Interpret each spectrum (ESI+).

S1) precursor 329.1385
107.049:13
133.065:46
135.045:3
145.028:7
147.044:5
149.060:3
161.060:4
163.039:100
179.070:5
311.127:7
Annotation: The ion is C19H21O5+. Likely class: Diarylheptanoids. Estimated probability 1.00. RT = 3.2 min.
Peak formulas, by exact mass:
- m/z 107.049 C7H7O+
- m/z 133.065 C9H9O+
- m/z 145.028 C9H5O2+
- m/z 147.044 C9H7O2+
- m/z 161.060 C10H9O2+
- m/z 163.039 C9H7O3+
- m/z 179.070 C10H11O3+

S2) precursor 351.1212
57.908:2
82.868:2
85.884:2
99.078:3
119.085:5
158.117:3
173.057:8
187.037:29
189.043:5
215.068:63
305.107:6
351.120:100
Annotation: Ion C19H20NaO5+, likely [M+Na]+ of C19H20O5; structure open. This ion alone may not settle the call. Estimated probability 0.92. RT = 3.3 min.
Peak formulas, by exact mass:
- m/z 119.085 C9H11+
- m/z 173.057 C9H10NaO2+
- m/z 187.037 C9H8NaO3+
- m/z 215.068 C11H12NaO3+
- m/z 351.120 C19H20NaO5+ precursor

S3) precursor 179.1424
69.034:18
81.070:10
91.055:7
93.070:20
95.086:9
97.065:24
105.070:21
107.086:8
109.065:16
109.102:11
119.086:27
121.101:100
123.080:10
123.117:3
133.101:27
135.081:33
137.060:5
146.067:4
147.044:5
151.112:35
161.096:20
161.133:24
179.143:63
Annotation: The ion is C12H19O+. Estimated probability 1.00. RT = 3.3 min.
Peak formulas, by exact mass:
- m/z 69.034 C4H5O+
- m/z 81.070 C6H9+
- m/z 91.055 C7H7+
- m/z 93.070 C7H9+
- m/z 95.086 C7H11+
- m/z 97.065 C6H9O+
- m/z 105.070 C8H9+
- m/z 107.086 C8H11+
- m/z 109.065 C7H9O+
- m/z 109.102 C8H13+
- m/z 119.086 C9H11+
- m/z 121.101 C9H13+
- m/z 123.080 C8H11O+
- m/z 133.101 C10H13+
- m/z 135.081 C9H11O+
- m/z 151.112 C10H15O+
- m/z 161.133 C12H17+
- m/z 179.143 C12H19O+ precursor

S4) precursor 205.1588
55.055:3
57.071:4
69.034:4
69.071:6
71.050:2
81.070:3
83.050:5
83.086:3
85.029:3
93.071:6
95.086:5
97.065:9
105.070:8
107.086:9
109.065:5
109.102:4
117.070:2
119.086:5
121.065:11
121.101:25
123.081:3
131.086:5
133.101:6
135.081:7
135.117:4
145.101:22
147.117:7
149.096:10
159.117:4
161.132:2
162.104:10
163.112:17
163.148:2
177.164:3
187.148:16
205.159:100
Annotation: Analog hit: 2-Methyl-6-methylidene-9-propan-2-yl-11-oxatricyclo[6.2.1.01,5]undecan-8-ol | C=C1CC2(O)OC3(CC2C(C)C)C(C)CCC13 | [M+H-H2O]+ | delta -14.0157 | -CH2. Ion formula C14H21O+. The formula is firmer than the structure. RT = 3.3 min.
Peak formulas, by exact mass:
- m/z 55.055 C4H7+
- m/z 57.071 C4H9+
- m/z 69.034 C4H5O+
- m/z 69.071 C5H9+
- m/z 71.050 C4H7O+
- m/z 81.070 C6H9+
- m/z 83.050 C5H7O+
- m/z 83.086 C6H11+
- m/z 93.071 C7H9+
- m/z 95.086 C7H11+
- m/z 97.065 C6H9O+
- m/z 105.070 C8H9+
- m/z 107.086 C8H11+
- m/z 109.065 C7H9O+
- m/z 109.102 C8H13+
- m/z 117.070 C9H9+
- m/z 119.086 C9H11+
- m/z 121.065 C8H9O+
- m/z 121.101 C9H13+
- m/z 123.081 C8H11O+
- m/z 131.086 C10H11+
- m/z 133.101 C10H13+
- m/z 135.081 C9H11O+
- m/z 135.117 C10H15+
- m/z 145.101 C11H13+
- m/z 147.117 C11H15+
- m/z 149.096 C10H13O+
- m/z 159.117 C12H15+
- m/z 161.132 C12H17+
- m/z 163.112 C11H15O+
- m/z 177.164 C13H21+
- m/z 187.148 C14H19+
- m/z 205.159 C14H21O+ precursor

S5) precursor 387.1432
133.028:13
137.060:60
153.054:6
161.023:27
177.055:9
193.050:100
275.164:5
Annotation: Ion C21H23O7+, likely [M+H]+ of C21H22O7; structure open. Likely class: Diarylheptanoids. Estimated probability 0.92. RT = 3.4 min.
Peak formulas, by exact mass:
- m/z 133.028 C8H5O2+
- m/z 137.060 C8H9O2+
- m/z 153.054 C8H9O3+
- m/z 161.023 C9H5O3+
- m/z 177.055 C10H9O3+
- m/z 193.050 C10H9O4+

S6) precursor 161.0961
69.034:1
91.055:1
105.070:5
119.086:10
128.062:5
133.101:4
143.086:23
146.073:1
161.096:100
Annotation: The ion is C11H13O+. Estimated probability 1.00. RT = 3.4 min.
Peak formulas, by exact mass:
- m/z 69.034 C4H5O+
- m/z 105.070 C8H9+
- m/z 119.086 C9H11+
- m/z 128.062 C10H8+•
- m/z 133.101 C10H13+
- m/z 143.086 C11H11+
- m/z 161.096 C11H13O+ precursor

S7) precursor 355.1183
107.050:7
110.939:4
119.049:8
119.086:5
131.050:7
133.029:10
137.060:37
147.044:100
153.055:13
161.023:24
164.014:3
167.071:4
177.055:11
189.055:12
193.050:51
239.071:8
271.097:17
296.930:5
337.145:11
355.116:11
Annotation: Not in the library, but it fragments like Demethoxycurcumin (COc1cc(C=CC(=O)CC(=O)C=Cc2ccc(O)cc2)ccc1O) offset by +15.9949 = +O. Formula C20H18O6, [M+H]+. The scaffold is a hypothesis. RT = 3.4 min.
Peak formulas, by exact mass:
- m/z 107.050 C7H7O+
- m/z 119.049 C8H7O+
- m/z 131.050 C9H7O+
- m/z 133.029 C8H5O2+
- m/z 137.060 C8H9O2+
- m/z 147.044 C9H7O2+
- m/z 153.055 C8H9O3+
- m/z 161.023 C9H5O3+
- m/z 167.071 C9H11O3+
- m/z 177.055 C10H9O3+
- m/z 189.055 C11H9O3+
- m/z 193.050 C10H9O4+
- m/z 239.071 C15H11O3+
- m/z 271.097 C16H15O4+
- m/z 355.116 C20H19O6+ precursor

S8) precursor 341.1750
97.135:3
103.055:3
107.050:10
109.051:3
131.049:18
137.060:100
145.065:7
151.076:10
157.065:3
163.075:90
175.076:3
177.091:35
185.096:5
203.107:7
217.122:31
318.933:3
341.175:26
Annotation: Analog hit: Secoisolariciresinol | COc1cc(CC(CO)C(CO)Cc2ccc(O)c(OC)c2)ccc1O | [M+H-2H2O]+ | delta +14.0157 | +CH2. Ion formula C21H25O4+. Treat the relationship as a lead only. RT = 3.4 min.
Peak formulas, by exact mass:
- m/z 103.055 C8H7+
- m/z 107.050 C7H7O+
- m/z 131.049 C9H7O+
- m/z 137.060 C8H9O2+
- m/z 145.065 C10H9O+
- m/z 151.076 C9H11O2+
- m/z 157.065 C11H9O+
- m/z 163.075 C10H11O2+
- m/z 175.076 C11H11O2+
- m/z 177.091 C11H13O2+
- m/z 185.096 C13H13O+
- m/z 203.107 C13H15O2+
- m/z 217.122 C14H17O2+
- m/z 341.175 C21H25O4+ precursor

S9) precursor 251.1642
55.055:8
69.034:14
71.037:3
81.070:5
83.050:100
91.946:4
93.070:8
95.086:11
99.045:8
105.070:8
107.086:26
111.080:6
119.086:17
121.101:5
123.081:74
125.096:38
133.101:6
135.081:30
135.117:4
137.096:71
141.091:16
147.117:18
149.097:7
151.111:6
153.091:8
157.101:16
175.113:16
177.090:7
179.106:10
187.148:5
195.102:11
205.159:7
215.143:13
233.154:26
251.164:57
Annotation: The ion is C15H23O3+. Estimated probability 1.00. RT = 3.5 min.
Peak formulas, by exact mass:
- m/z 55.055 C4H7+
- m/z 69.034 C4H5O+
- m/z 81.070 C6H9+
- m/z 83.050 C5H7O+
- m/z 93.070 C7H9+
- m/z 95.086 C7H11+
- m/z 99.045 C5H7O2+
- m/z 105.070 C8H9+
- m/z 107.086 C8H11+
- m/z 111.080 C7H11O+
- m/z 119.086 C9H11+
- m/z 121.101 C9H13+
- m/z 123.081 C8H11O+
- m/z 125.096 C8H13O+
- m/z 133.101 C10H13+
- m/z 135.081 C9H11O+
- m/z 137.096 C9H13O+
- m/z 141.091 C8H13O2+
- m/z 147.117 C11H15+
- m/z 149.097 C10H13O+
- m/z 153.091 C9H13O2+
- m/z 157.101 C12H13+
- m/z 175.113 C12H15O+
- m/z 177.090 C11H13O2+
- m/z 179.106 C11H15O2+
- m/z 187.148 C14H19+
- m/z 195.102 C11H15O3+
- m/z 205.159 C14H21O+
- m/z 215.143 C15H19O+
- m/z 233.154 C15H21O2+
- m/z 251.164 C15H23O3+ precursor

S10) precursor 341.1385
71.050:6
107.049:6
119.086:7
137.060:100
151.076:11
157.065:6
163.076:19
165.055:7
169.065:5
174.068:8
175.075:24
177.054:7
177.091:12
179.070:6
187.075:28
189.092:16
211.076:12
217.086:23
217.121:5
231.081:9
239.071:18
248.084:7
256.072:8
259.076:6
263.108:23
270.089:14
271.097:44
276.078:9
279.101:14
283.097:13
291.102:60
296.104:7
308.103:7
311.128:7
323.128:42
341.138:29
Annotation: The ion is C20H21O5+. Estimated probability 1.00. RT = 3.5 min.
Peak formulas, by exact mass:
- m/z 71.050 C4H7O+
- m/z 107.049 C7H7O+
- m/z 119.086 C9H11+
- m/z 137.060 C8H9O2+
- m/z 151.076 C9H11O2+
- m/z 157.065 C11H9O+
- m/z 163.076 C10H11O2+
- m/z 165.055 C9H9O3+
- m/z 169.065 C12H9O+
- m/z 175.075 C11H11O2+
- m/z 177.054 C10H9O3+
- m/z 177.091 C11H13O2+
- m/z 179.070 C10H11O3+
- m/z 187.075 C12H11O2+
- m/z 189.092 C12H13O2+
- m/z 211.076 C14H11O2+
- m/z 217.086 C13H13O3+
- m/z 231.081 C17H11O+
- m/z 239.071 C15H11O3+
- m/z 259.076 C18H11O2+
- m/z 263.108 C18H15O2+
- m/z 270.089 C16H14O4+•
- m/z 271.097 C16H15O4+
- m/z 279.101 C18H15O3+
- m/z 283.097 C17H15O4+
- m/z 291.102 C19H15O3+
- m/z 311.128 C19H19O4+
- m/z 323.128 C20H19O4+
- m/z 341.138 C20H21O5+ precursor

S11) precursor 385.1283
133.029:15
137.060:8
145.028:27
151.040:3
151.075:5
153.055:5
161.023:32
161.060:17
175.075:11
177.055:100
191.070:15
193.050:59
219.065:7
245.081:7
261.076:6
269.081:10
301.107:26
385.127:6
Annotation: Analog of Demethoxycurcumin (COc1cc(C=CC(=O)CC(=O)C=Cc2ccc(O)cc2)ccc1O); mass difference +46.0055, +CH2O2. That gives C21H20O7 ([M+H]+). Treat the relationship as a lead only. RT = 3.5 min.
Peak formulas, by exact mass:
- m/z 137.060 C8H9O2+
- m/z 145.028 C9H5O2+
- m/z 151.040 C8H7O3+
- m/z 151.075 C9H11O2+
- m/z 153.055 C8H9O3+
- m/z 161.060 C10H9O2+
- m/z 175.075 C11H11O2+
- m/z 177.055 C10H9O3+
- m/z 191.070 C11H11O3+
- m/z 193.050 C10H9O4+
- m/z 219.065 C12H11O4+
- m/z 245.081 C14H13O4+
- m/z 261.076 C14H13O5+
- m/z 269.081 C16H13O4+
- m/z 301.107 C17H17O5+
- m/z 385.127 C21H21O7+ precursor

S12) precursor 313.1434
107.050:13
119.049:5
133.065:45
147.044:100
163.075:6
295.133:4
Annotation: The ion is C19H21O4+. Likely class: Diarylheptanoids. Estimated probability 1.00. RT = 3.5 min.
Peak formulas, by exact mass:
- m/z 107.050 C7H7O+
- m/z 119.049 C8H7O+
- m/z 133.065 C9H9O+
- m/z 147.044 C9H7O2+
- m/z 163.075 C10H11O2+
- m/z 295.133 C19H19O3+

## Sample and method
Species named by the depositors: Homo sapiens
Instrument: Q Exactive
Extract: methanol-water (1:1)
Method: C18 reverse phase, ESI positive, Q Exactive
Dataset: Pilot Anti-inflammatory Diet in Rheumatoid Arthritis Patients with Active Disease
